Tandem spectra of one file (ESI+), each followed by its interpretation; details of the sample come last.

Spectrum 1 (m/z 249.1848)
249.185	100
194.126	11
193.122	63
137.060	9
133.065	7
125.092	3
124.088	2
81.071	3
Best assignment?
Ion formula C16H25O2+; adduct and structure open. Possibly formed in the source. Elutes at 5.2 min.
Fragment ions: 249.185 precursor; 193.122 C12H17O2+; 137.060 C8H9O2+; 133.065 C9H9O+; 81.071 C6H9+

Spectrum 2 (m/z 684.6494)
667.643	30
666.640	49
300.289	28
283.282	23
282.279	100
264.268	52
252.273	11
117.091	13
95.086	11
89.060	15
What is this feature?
Ion formula C42H86NO5+; adduct and structure open. Elutes at 6.5 min.
Fragment ions: 666.640 C42H84NO4+; 300.289 C18H38NO2+; 282.279 C18H36NO+; 264.268 C18H34N+; 117.091 C6H13O2+; 95.086 C7H11+

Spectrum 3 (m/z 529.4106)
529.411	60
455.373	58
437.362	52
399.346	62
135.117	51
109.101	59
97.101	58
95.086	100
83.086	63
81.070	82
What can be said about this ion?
Tentative composition C30H57O7+. Elutes at 5.6 min.
Fragment ions: 529.411 precursor; 455.373 C27H51O5+; 437.362 C27H49O4+; 399.346 C24H47O4+; 135.117 C10H15+; 109.101 C8H13+; 97.101 C7H13+; 95.086 C7H11+; 83.086 C6H11+; 81.070 C6H9+

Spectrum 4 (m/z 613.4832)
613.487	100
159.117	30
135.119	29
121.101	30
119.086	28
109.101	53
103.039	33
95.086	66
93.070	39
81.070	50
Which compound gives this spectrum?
C39H64O5, [M+H]+: DG 36:6 or an isomer (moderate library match). Elutes at 6.0 min.
Fragment ions: 613.487 precursor; 159.117 C12H15+; 121.101 C9H13+; 119.086 C9H11+; 109.101 C8H13+; 95.086 C7H11+; 93.070 C7H9+; 81.070 C6H9+

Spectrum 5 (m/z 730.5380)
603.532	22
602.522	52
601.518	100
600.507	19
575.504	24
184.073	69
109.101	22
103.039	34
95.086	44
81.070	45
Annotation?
Ion formula C40H77NO8P+; adduct and structure open. Elutes at 5.7 min.
Fragment ions: 601.518 C39H69O4+; 575.504 C37H67O4+; 184.073 C5H15NO4P+; 109.101 C8H13+; 103.039 C4H7O3+; 95.086 C7H11+; 81.070 C6H9+

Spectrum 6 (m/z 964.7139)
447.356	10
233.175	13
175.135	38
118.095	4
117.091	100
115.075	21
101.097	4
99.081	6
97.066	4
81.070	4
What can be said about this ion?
Ion formula C48H102NO17+; adduct and structure open. Elutes at 5.4 min.
Fragment ions: 233.175 C12H25O4+; 175.135 C12H17N+•; 117.091 C6H13O2+; 115.075 C6H11O2+; 99.081 C6H11O+

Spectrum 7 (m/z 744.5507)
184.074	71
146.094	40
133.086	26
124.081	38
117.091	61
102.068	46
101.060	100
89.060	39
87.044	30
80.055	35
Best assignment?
Level 4: C41H79NO8P+. Elutes at 6.4 min.
Fragment ions: 184.074 C5H15NO4P+; 117.091 C6H13O2+; 101.060 C5H9O2+; 87.044 C4H7O2+

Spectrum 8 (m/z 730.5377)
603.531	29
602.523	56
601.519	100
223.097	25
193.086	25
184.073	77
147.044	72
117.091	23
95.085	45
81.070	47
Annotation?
Ion formula C40H77NO8P+; adduct and structure open. Elutes at 5.0 min.
Fragment ions: 601.519 C39H69O4+; 223.097 C12H15O4+; 193.086 C11H13O3+; 184.073 C5H15NO4P+; 147.044 C9H7O2+; 117.091 C6H13O2+; 95.085 C7H11+; 81.070 C6H9+

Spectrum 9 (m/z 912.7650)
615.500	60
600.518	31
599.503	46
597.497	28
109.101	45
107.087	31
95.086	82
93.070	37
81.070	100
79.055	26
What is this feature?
Ion formula C57H102NO7+; adduct and structure open. Elutes at 6.8 min.
Fragment ions: 615.500 C39H67O5+; 600.518 C35H70NO6+; 599.503 C39H67O4+; 109.101 C8H13+; 95.086 C7H11+; 93.070 C7H9+; 81.070 C6H9+; 79.055 C6H7+

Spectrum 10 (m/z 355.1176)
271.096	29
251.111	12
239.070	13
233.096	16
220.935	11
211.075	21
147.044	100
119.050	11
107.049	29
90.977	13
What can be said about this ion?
Ion formula C20H19O6+; adduct and structure open. Elutes at 4.9 min.
Fragment ions: 271.096 C16H15O4+; 239.070 C15H11O3+; 233.096 C17H13O+; 211.075 C14H11O2+; 147.044 C9H7O2+; 119.050 C8H7O+; 107.049 C7H7O+

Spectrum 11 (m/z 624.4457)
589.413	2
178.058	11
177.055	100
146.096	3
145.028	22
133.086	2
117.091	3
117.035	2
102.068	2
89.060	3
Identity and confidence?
C35H62NO8+; most likely C35H58O8 as [M+NH4]+. No structure assigned. Elutes at 5.9 min.
Possible structures for C35H58O8 [M+NH4]+ (probability): COc1cc(C=CC(=O)OCC(O)COC(=O)CCCCCCCCCCCCCCCCCCCCCO)ccc1O (in silico): 11%; COc1cc(C=CC(=O)OCCCCCCCCCCCCCCCCCCCCCC(=O)OCC(O)CO)ccc1O (in silico): 5%; something else: 84%
Fragment ions: 177.055 C10H9O3+; 145.028 C9H5O2+

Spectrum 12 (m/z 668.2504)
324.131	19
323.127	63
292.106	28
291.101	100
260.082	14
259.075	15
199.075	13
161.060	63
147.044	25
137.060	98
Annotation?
C38H38NO10+; most likely C38H34O10 as [M+NH4]+. No structure assigned. Likely class: 2-arylbenzofuran flavonoids. Elutes at 5.0 min.
Possible structures for C38H34O10 [M+NH4]+ (probability): COc1cc(C2Oc3c(OC)cc(C=CCOC(=O)C=Cc4ccc(O)cc4)cc3C2COC(=O)C=Cc2ccc(O)cc2)ccc1O (in silico): 16%; COc1cc(C2Oc3c(ccc(C=CCOC(=O)C=Cc4ccc(O)cc4)c3OC)C2COC(=O)C=Cc2ccc(O)cc2)ccc1O (in silico): 3%; something else: 81%
Fragment ions: 323.127 C20H19O4+; 291.101 C19H15O3+; 259.075 C18H11O2+; 199.075 C13H11O2+; 161.060 C10H9O2+; 147.044 C9H7O2+; 137.060 C8H9O2+

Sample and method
Species: Zea mays with Bacillus subtilis
Mass spectrometer: Q-Exactive
Preparation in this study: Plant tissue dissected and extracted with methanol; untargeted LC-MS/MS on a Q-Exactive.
Treatment: Bacillus subtilis inoculation
Material: corn plant tissue
Extract: methanol
Data set: Corn-Bacillus Interaction V
Accession: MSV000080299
